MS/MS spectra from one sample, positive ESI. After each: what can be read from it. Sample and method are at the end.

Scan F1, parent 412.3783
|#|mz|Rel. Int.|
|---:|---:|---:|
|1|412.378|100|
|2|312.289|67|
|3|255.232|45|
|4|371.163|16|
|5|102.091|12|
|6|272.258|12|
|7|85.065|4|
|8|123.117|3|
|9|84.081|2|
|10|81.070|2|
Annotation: C25H50NO3+; most likely C25H49NO3 as [M+H]+. No structure assigned. Class: Fatty Acyls. RT = 312 s.
Fragment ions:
412.378 = precursor
312.289 = C19H38NO2+
272.258 = C16H34NO2+
255.232 = C16H31O2+
123.117 = C9H15+
102.091 = C5H12NO+
85.065 = C5H9O+
Candidates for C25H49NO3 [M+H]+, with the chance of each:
0.18 CCCCCCCCCCCCCC(=O)OCCN1C(C)(C)CC(O)CC1(C)C (in silico)
0.82 other

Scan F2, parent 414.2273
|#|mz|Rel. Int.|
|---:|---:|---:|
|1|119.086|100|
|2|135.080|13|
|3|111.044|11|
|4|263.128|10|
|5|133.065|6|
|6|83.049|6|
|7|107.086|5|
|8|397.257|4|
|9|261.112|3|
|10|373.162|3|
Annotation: C24H32NO5+; most likely C24H28O5 as [M+NH4]+. No structure assigned. RT = 312 s.
Fragment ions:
263.128 = C15H19O4+
135.080 = C9H11O+
133.065 = C9H9O+
119.086 = C9H11+
111.044 = C6H7O2+
107.086 = C8H11+
83.049 = C5H7O+

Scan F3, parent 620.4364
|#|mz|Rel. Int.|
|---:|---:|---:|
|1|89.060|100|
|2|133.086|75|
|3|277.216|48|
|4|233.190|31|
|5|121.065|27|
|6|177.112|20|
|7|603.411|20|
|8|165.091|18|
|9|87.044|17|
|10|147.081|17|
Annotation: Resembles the [M+NH4]+ spectrum of Nonoxynol-9 (CCCCCCCCCc1ccc(OCCOCCOCCOCCOCCOCCOCCOCCOCCO)cc1, m/z 634.4525); the precursor differs by -CH2. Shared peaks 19, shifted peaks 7. That gives C32H58O10 ([M+NH4]+). Probably one CH2 fewer (demethylated form or lower homolog); the site is not known. The link is tentative. RT = 313 s.
Fragment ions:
603.411 = C32H59O10+ loss of NH3
277.216 = C18H29O2+
233.190 = C16H25O+
177.112 = C8H17O4+
165.091 = C10H13O2+
147.081 = C10H11O+
133.086 = C6H13O3+
121.065 = C8H9O+
89.060 = C4H9O2+
87.044 = C4H7O2+

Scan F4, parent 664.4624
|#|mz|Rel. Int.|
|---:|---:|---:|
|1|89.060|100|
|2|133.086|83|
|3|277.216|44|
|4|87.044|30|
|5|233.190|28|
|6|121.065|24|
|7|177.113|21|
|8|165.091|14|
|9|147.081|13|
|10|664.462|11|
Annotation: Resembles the [M+NH4]+ spectrum of Nonoxynol-9 (CCCCCCCCCc1ccc(OCCOCCOCCOCCOCCOCCOCCOCCOCCO)cc1, m/z 634.4525); the precursor differs by +CH2O. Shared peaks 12, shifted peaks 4. Formula C34H62O11, [M+NH4]+. The formula is firmer than the structure. RT = 313 s.
Fragment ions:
664.462 = precursor
277.216 = C18H29O2+
177.113 = C8H17O4+
165.091 = C10H13O2+
147.081 = C10H11O+
133.086 = C6H13O3+
121.065 = C8H9O+
89.060 = C4H9O2+
87.044 = C4H7O2+

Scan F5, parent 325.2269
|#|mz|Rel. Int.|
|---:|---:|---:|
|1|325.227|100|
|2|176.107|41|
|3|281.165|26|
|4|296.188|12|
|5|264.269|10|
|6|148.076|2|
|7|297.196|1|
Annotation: The ion is C21H29N2O+. Class: Benzene and substituted derivatives. RT = 315 s.
Fragment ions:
325.227 = precursor
296.188 = C19H24N2O+•
281.165 = C18H21N2O+ loss of C3H8
176.107 = C11H14NO+

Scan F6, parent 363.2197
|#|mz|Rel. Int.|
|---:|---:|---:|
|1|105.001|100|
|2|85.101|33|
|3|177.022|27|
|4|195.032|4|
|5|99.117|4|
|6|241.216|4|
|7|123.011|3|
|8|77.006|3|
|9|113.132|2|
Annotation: C18H35O5S+; most likely C18H34O5S as [M+H]+. No structure assigned. Class: Carboxylic acids and derivatives. RT = 318 s.
Fragment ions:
195.032 = C6H11O5S+
177.022 = C6H9O4S+
105.001 = C3H5O2S+
85.101 = C6H13+
Candidates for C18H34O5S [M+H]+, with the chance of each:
0.12 CCCCCCCCCCCCOC(=O)CCS(=O)CCC(=O)O (in silico)
0.88 other

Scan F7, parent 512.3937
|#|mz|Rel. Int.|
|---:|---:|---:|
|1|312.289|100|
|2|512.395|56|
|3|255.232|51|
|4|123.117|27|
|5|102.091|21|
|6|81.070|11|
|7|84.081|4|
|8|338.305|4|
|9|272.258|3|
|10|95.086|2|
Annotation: Best ion formula, uncertain: C29H54NO6+. RT = 320 s.
Fragment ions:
512.395 = precursor
338.305 = C21H40NO2+
312.289 = C19H38NO2+
255.232 = C16H31O2+
123.117 = C9H15+
102.091 = C5H12NO+
84.081 = C5H10N+
81.070 = C6H9+

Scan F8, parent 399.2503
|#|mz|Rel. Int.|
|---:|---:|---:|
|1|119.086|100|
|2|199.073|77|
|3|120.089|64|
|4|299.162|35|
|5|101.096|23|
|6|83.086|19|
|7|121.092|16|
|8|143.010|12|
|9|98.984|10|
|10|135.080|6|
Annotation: [M+H]+ of C18H39O7P: Tri(butoxyethyl)phosphate, CCCCOCCOP(=O)(OCCOCCCC)OCCOCCCC. RT = 320 s.
Fragment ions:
299.162 = C12H28O6P+ (*OP(=O)(OCCOCCCC)OCCOCCCC)
199.073 = C6H16O5P+
143.010 = C2H8O5P+
135.080 = C9H11O+
119.086 = C9H11+
101.096 = C6H13O+ (*CCOCCCC)
98.984 = H4O4P+
83.086 = C6H11+
Candidates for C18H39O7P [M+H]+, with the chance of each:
0.92 Tri(butoxyethyl)phosphate, CCCCOCCOP(=O)(OCCOCCCC)OCCOCCCC
0.08 other

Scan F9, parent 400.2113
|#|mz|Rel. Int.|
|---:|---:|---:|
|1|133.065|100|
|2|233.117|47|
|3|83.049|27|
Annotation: C23H30NO5+; most likely C23H26O5 as [M+NH4]+. No structure assigned. Class: Benzene and substituted derivatives. RT = 333 s.
Fragment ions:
233.117 = C14H17O3+
133.065 = C9H9O+
83.049 = C5H7O+

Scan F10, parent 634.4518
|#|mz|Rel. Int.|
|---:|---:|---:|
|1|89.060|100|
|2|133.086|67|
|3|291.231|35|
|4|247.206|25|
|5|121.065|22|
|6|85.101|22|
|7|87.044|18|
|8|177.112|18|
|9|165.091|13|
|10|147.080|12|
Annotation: Nonoxynol-9, C33H60O10, [M+NH4]+, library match (level 2). SMILES CCCCCCCCCc1ccc(OCCOCCOCCOCCOCCOCCOCCOCCOCCO)cc1. Compound class: Benzenoids / Phenol ethers. RT = 333 s.
Fragment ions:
291.231 = C19H31O2+ (*CCOCCOc1ccc(CCCCCCCCC)cc1)
247.206 = C17H27O+ (*CCOc1ccc(CCCCCCCCC)cc1)
177.112 = C8H17O4+ (*CCOCCOCCOCCO)
165.091 = C10H13O2+
147.080 = C10H11O+
133.086 = C6H13O3+ (*CCOCCOCCO)
121.065 = C8H9O+
89.060 = C4H9O2+ (*CCOCCO)
87.044 = C4H7O2+
85.101 = C6H13+ (*CCCCCC)

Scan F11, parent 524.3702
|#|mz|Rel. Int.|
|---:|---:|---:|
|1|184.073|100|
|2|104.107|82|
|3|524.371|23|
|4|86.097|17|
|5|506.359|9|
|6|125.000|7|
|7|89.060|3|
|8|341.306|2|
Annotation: LPC 18:0, C26H54NO7P, [M+H]+; lysophosphatidylcholine by its class-specific fragments. The spectrum gives chain length, not branching or attachment site. RT = 334 s.
Fragment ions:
524.371 = precursor
506.359 = C26H53NO6P+ loss of H2O
184.073 = C5H15NO4P+
125.000 = C2H6O4P+
104.107 = C5H14NO+
86.097 = C5H12N+

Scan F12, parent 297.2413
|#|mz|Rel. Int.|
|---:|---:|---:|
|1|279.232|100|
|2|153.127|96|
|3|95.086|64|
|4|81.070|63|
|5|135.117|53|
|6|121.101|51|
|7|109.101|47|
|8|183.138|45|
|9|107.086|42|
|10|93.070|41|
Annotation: The ion is C18H33O3+. RT = 335 s.
Fragment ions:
279.232 = C18H31O2+ loss of H2O
183.138 = C11H19O2+
153.127 = C10H17O+
135.117 = C10H15+
121.101 = C9H13+
109.101 = C8H13+
107.086 = C8H11+
95.086 = C7H11+
93.070 = C7H9+
81.070 = C6H9+

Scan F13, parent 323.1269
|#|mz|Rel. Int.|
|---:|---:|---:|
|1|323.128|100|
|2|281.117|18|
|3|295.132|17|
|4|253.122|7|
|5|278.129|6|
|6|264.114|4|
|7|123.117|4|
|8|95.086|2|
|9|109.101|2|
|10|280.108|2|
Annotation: The ion is C20H19O4+. RT = 335 s.
Fragment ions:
323.128 = precursor
295.132 = C19H19O3+ loss of CO
281.117 = C18H17O3+ loss of C2H2O
278.129 = C19H18O2+•
264.114 = C18H16O2+•
253.122 = C17H17O2+ loss of C3H2O2
109.101 = C8H13+
95.086 = C7H11+

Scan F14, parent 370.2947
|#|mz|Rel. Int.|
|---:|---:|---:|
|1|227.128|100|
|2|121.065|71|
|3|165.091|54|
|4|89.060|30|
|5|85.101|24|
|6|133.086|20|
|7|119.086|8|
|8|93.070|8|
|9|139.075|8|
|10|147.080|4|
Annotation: C21H40NO4+; most likely C21H36O4 as [M+NH4]+. No structure assigned. Class: Phenol ethers. RT = 337 s.
Fragment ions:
227.128 = C12H19O4+
165.091 = C10H13O2+
139.075 = C8H11O2+
121.065 = C8H9O+
119.086 = C9H11+
93.070 = C7H9+
85.101 = C6H13+
Candidates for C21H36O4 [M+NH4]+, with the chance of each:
0.29 CCCCCCC(C)(C)c1ccc(OCCOCCOCCO)cc1
0.71 other

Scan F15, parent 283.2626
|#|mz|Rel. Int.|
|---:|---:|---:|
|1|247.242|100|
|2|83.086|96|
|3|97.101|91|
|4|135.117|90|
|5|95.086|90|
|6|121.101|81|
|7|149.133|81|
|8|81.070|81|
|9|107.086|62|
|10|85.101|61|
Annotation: The ion is C18H35O2+. RT = 338 s.
Fragment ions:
247.242 = C18H31+ loss of 2 H2O
149.133 = C11H17+
135.117 = C10H15+
121.101 = C9H13+
107.086 = C8H11+
97.101 = C7H13+
95.086 = C7H11+
85.101 = C6H13+
83.086 = C6H11+
81.070 = C6H9+

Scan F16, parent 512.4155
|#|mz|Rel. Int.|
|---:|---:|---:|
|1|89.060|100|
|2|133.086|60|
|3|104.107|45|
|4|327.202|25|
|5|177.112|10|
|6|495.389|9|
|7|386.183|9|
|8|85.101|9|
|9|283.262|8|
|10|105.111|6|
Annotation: The ion is C26H58NO8+. Class: Organooxygen compounds. RT = 343 s.
Fragment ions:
495.389 = C26H55O8+ loss of NH3
327.202 = C14H31O8+
177.112 = C8H17O4+
133.086 = C6H13O3+
89.060 = C4H9O2+
85.101 = C6H13+

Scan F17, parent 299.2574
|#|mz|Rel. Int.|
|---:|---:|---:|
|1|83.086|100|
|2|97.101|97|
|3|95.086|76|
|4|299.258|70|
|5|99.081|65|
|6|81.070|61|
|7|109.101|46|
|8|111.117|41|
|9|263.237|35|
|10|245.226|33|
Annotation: The ion is C18H35O3+. RT = 343 s.
Fragment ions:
299.258 = precursor
263.237 = C18H31O+ loss of 2 H2O
245.226 = C18H29+ loss of 3 H2O
111.117 = C8H15+
109.101 = C8H13+
99.081 = C6H11O+
97.101 = C7H13+
95.086 = C7H11+
83.086 = C6H11+
81.070 = C6H9+

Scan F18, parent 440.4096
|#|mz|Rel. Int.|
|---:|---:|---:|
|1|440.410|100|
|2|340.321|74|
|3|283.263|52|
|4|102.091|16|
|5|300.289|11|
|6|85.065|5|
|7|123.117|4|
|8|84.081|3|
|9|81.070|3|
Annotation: C27H54NO3+; most likely C27H53NO3 as [M+H]+. No structure assigned. Class: Fatty Acyls. RT = 344 s.
Fragment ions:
440.410 = precursor
340.321 = C21H42NO2+
300.289 = C18H38NO2+
283.263 = C18H35O2+
123.117 = C9H15+
102.091 = C5H12NO+
85.065 = C5H9O+
84.081 = C5H10N+
Candidates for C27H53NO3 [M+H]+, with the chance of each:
0.20 CCCCCCCCCCCCCCCC(=O)OCCN1C(C)(C)CC(O)CC1(C)C (in silico)
0.80 other

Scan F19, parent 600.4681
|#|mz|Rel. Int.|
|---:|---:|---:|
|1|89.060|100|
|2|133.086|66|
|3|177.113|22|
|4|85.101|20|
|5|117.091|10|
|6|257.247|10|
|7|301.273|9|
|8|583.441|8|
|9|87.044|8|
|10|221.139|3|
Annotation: C30H66NO10+; most likely C30H62O10 as [M+NH4]+. No structure assigned. Class: Organooxygen compounds. RT = 344 s.
Fragment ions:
583.441 = C30H63O10+ loss of NH3
301.273 = C18H37O3+
257.247 = C16H33O2+
177.113 = C8H17O4+
133.086 = C6H13O3+
117.091 = C6H13O2+
89.060 = C4H9O2+
87.044 = C4H7O2+
85.101 = C6H13+
Candidates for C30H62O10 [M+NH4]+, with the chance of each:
0.51 CCCCCCCCCCOCC(C)OCC(C)OCCOCCOCCOCCOCCOCCOCCO
0.03 Polidocanol, CCCCCCCCCCCCOCCOCCOCCOCCOCCOCCOCCOCCOCCO
0.46 other

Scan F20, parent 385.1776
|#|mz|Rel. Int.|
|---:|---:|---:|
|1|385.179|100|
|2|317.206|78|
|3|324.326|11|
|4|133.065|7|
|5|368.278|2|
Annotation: Unknown. RT = 346 s

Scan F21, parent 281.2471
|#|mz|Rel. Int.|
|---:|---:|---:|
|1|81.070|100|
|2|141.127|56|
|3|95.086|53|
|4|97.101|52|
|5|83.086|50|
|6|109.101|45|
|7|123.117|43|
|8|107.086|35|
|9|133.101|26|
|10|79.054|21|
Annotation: The ion is C18H33O2+. RT = 348 s.
Fragment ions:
141.127 = C9H17O+
133.101 = C10H13+
123.117 = C9H15+
109.101 = C8H13+
107.086 = C8H11+
97.101 = C7H13+
95.086 = C7H11+
83.086 = C6H11+
81.070 = C6H9+
79.054 = C6H7+

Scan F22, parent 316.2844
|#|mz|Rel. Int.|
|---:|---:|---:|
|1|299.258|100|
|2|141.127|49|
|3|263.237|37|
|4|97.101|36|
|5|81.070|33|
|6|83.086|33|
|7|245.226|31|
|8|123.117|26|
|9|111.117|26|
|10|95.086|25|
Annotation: The ion is C18H38NO3+. Class: Fatty Acyls. RT = 349 s.
Fragment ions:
299.258 = C18H35O3+ loss of NH3
263.237 = C18H31O+ loss of 2 H2O + NH3
245.226 = C18H29+ loss of H9NO3
141.127 = C9H17O+
123.117 = C9H15+
111.117 = C8H15+
97.101 = C7H13+
95.086 = C7H11+
83.086 = C6H11+
81.070 = C6H9+

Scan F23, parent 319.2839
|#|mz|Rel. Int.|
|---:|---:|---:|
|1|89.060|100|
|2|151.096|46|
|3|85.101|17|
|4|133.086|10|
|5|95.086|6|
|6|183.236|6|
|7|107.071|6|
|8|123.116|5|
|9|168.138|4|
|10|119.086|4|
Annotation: Tentative: Triethylene Glycol Monododecyl Ether (C18H38O4, [M+H]+), CCCCCCCCCCCCOCCOCCOCCO, or a close isomer. The spectrum does not place double bonds or branches. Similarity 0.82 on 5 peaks. RT = 350 s.
Fragment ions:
151.096 = C6H15O4+
107.071 = C4H11O3+
85.101 = C6H13+

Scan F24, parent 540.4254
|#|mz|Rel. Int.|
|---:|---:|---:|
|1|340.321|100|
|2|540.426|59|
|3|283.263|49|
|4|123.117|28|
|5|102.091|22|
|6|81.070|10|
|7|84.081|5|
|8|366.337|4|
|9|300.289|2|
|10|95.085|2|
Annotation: The ion is C31H58NO6+. Class: Fatty Acyls. RT = 351 s.
Fragment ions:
540.426 = precursor
366.337 = C23H44NO2+
340.321 = C21H42NO2+
283.263 = C18H35O2+
123.117 = C9H15+
102.091 = C5H12NO+
84.081 = C5H10N+
81.070 = C6H9+

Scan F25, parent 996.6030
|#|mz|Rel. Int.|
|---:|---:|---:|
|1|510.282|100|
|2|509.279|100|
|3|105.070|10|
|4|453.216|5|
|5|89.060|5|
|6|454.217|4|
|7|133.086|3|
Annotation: Unassigned. RT = 356 s

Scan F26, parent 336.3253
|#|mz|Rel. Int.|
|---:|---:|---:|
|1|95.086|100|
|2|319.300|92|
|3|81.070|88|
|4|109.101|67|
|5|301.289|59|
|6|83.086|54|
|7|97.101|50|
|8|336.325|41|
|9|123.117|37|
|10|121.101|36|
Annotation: C22H42NO+; most likely C22H41NO as [M+H]+. No structure assigned. RT = 356 s.
Fragment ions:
336.325 = precursor
319.300 = C22H39O+ loss of NH3
301.289 = C22H37+ loss of H2O + NH3
123.117 = C9H15+
121.101 = C9H13+
109.101 = C8H13+
97.101 = C7H13+
95.086 = C7H11+
83.086 = C6H11+
81.070 = C6H9+

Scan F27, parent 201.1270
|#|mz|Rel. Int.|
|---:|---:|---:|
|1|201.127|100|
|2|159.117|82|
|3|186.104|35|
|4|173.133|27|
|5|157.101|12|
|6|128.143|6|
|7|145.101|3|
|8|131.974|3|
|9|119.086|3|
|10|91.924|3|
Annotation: The ion is C14H17O+. RT = 356 s.
Fragment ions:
201.127 = precursor
186.104 = C13H14O+•
173.133 = C13H17+ loss of CO
159.117 = C12H15+ loss of C2H2O
157.101 = C12H13+ loss of C2H4O

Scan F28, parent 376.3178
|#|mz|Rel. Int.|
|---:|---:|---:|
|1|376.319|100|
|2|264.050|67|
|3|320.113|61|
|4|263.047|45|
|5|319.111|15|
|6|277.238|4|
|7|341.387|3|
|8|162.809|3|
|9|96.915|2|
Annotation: Not annotated. RT = 357 s

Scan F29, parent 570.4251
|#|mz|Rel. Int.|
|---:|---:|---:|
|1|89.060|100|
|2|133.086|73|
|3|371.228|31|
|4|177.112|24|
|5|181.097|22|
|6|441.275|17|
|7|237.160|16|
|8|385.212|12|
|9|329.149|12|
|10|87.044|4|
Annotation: [M+NH4]+ of C34H52N2O4: Antioxidant 1024, CC(C)(C)c1cc(CCC(=O)NNC(=O)CCc2cc(C(C)(C)C)c(O)c(C(C)(C)C)c2)cc(C(C)(C)C)c1O. RT = 358 s.
Fragment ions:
441.275 = C26H37N2O4+
385.212 = C22H29N2O4+
329.149 = C18H21N2O4+
237.160 = C13H21N2O2+
181.097 = C9H13N2O2+
87.044 = C4H7O2+
Candidates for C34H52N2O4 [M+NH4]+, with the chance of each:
0.92 Antioxidant 1024, CC(C)(C)c1cc(CCC(=O)NNC(=O)CCc2cc(C(C)(C)C)c(O)c(C(C)(C)C)c2)cc(C(C)(C)C)c1O
0.08 other

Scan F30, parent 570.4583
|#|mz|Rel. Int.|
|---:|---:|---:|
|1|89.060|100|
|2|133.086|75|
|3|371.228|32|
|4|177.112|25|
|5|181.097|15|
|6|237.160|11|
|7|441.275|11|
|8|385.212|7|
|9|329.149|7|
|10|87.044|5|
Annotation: C29H64NO9+; most likely C29H60O9 as [M+NH4]+. No structure assigned. Class: Organooxygen compounds. RT = 358 s.
Fragment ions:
371.228 = C16H35O9+
177.112 = C8H17O4+
133.086 = C6H13O3+
89.060 = C4H9O2+
87.044 = C4H7O2+
Candidates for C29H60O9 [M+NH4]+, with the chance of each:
0.26 CCCCCCCCCCCC(C)OCCOCCOCCOCCOCCOCCOCCOCCO
0.14 CCCCCCCCCCCCCOCCOCCOCCOCCOCCOCCOCCOCCO
0.04 CCCCCCCCCCC(CC)OCCOCCOCCOCCOCCOCCOCCOCCO (in silico)
0.03 CCCCCCC(CCCCCC)OCCOCCOCCOCCOCCOCCOCCOCCO (in silico)
0.53 other

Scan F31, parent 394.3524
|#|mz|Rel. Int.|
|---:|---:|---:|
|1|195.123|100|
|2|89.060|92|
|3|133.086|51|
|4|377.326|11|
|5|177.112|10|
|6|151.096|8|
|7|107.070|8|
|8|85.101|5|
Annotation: C21H48NO5+; most likely C21H44O5 as [M+NH4]+. No structure assigned. Class: Organooxygen compounds. RT = 361 s.
Fragment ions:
377.326 = C21H45O5+ loss of NH3
195.123 = C8H19O5+
151.096 = C6H15O4+
107.070 = C4H11O3+
85.101 = C6H13+
Candidates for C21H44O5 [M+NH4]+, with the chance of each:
0.13 2-[2-[2-(2-tridecoxyethoxy)ethoxy]ethoxy]ethanol, CCCCCCCCCCCCCOCCOCCOCCOCCO
0.06 2-[2-[2-(2-tridecan-7-yloxyethoxy)ethoxy]ethoxy]ethanol, CCCCCCC(CCCCCC)OCCOCCOCCOCCO
0.04 CCCCCCCCCCCC(C)OCCOCCOCCOCCO (in silico)
0.77 other

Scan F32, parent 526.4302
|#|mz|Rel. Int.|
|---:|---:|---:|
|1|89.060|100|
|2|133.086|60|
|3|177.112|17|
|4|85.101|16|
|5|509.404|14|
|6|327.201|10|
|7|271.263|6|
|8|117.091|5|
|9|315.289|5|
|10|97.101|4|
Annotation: C27H60NO8+; most likely C27H56O8 as [M+NH4]+. No structure assigned. Class: Organooxygen compounds. RT = 365 s.
Fragment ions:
509.404 = C27H57O8+ loss of NH3
327.201 = C14H31O8+
271.263 = C17H35O2+
117.091 = C6H13O2+
97.101 = C7H13+
85.101 = C6H13+
Candidates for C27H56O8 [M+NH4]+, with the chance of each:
0.19 CCCCCCCCCCCCCOCCOCCOCCOCCOCCOCCOCCO
0.10 CCCCCCCCCCCC(C)OCCOCCOCCOCCOCCOCCOCCO (in silico)
0.71 other

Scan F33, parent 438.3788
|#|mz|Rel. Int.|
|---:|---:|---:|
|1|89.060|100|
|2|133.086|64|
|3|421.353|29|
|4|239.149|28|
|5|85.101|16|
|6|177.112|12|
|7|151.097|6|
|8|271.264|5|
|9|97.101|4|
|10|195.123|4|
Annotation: C23H52NO6+; most likely C23H48O6 as [M+NH4]+. No structure assigned. Class: Organooxygen compounds. RT = 367 s.
Fragment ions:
421.353 = C23H49O6+ loss of NH3
239.149 = C10H23O6+
151.097 = C6H15O4+
97.101 = C7H13+
85.101 = C6H13+
Candidates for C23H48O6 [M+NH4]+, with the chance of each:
0.30 2-[2-[2-[2-(2-tridecoxyethoxy)ethoxy]ethoxy]ethoxy]ethanol, CCCCCCCCCCCCCOCCOCCOCCOCCOCCO
0.70 other

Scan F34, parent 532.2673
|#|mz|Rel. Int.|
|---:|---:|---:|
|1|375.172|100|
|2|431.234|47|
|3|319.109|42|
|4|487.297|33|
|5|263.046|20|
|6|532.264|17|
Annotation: Unassigned. RT = 368 s

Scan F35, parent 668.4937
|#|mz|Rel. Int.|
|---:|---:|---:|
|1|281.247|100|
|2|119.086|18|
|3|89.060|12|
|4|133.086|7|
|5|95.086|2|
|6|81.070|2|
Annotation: C34H70NO11+; most likely C34H66O11 as [M+NH4]+. No structure assigned. RT = 370 s.
Fragment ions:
281.247 = C18H33O2+
133.086 = C6H13O3+
119.086 = C9H11+
89.060 = C4H9O2+

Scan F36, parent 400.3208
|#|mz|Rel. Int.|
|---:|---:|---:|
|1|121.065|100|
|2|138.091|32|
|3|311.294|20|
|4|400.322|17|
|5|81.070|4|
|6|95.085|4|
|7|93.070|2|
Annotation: [M+H]+ of FA 18:2 amide of tyramine, C26H41NO2; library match, given at the level the spectrum supports. Compound class: N-acyl amide. RT = 372 s.
Fragment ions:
400.322 = precursor
138.091 = C8H12NO+
121.065 = C8H9O+
95.085 = C7H11+
93.070 = C7H9+
81.070 = C6H9+

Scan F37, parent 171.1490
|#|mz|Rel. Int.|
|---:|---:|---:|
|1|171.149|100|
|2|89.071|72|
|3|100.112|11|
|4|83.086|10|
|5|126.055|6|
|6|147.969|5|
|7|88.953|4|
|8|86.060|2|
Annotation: C9H19N2O+; most likely C9H18N2O as [M+H]+. No structure assigned. RT = 373 s.
Fragment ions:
171.149 = precursor
100.112 = C6H14N+ loss of C3H5NO
89.071 = C3H9N2O+ loss of C6H10
83.086 = C6H11+ loss of C3H8N2O
Candidates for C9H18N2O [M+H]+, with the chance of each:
0.23 1-Cyclohexyl-3-ethylurea, CCNC(=O)NC1CCCCC1
0.07 2-amino-N-cyclohexylpropanamide, CC(N)C(=O)NC1CCCCC1
0.70 other

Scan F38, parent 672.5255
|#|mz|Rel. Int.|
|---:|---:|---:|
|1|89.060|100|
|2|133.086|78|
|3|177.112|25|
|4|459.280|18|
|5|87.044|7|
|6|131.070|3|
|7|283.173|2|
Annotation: C34H74NO11+; most likely C34H70O11 as [M+NH4]+. No structure assigned. Class: Organooxygen compounds. RT = 375 s.
Fragment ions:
459.280 = C20H43O11+
177.112 = C8H17O4+
133.086 = C6H13O3+
89.060 = C4H9O2+
87.044 = C4H7O2+
Candidates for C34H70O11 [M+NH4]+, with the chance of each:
0.28 CCCCCCCCCCCCCCOCCOCCOCCOCCOCCOCCOCCOCCOCCOCCO
0.05 CCCCCCCCCCCCC(C)OCCOCCOCCOCCOCCOCCOCCOCCOCCOCCO (in silico)
0.67 other

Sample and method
Organism: Homo sapiens
Acquired on: Q Exactive
Study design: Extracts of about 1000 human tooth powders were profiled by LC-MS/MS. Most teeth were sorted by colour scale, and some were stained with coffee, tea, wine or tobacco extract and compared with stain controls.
Sample: material: tooth powder; extract: methanol-water (1:1); method: C18 reverse phase, ESI positive, Q Exactive; clinical group: no disease reported
Data set: phase2 1000 teeth
Tags: Teeth, Stains
MassIVE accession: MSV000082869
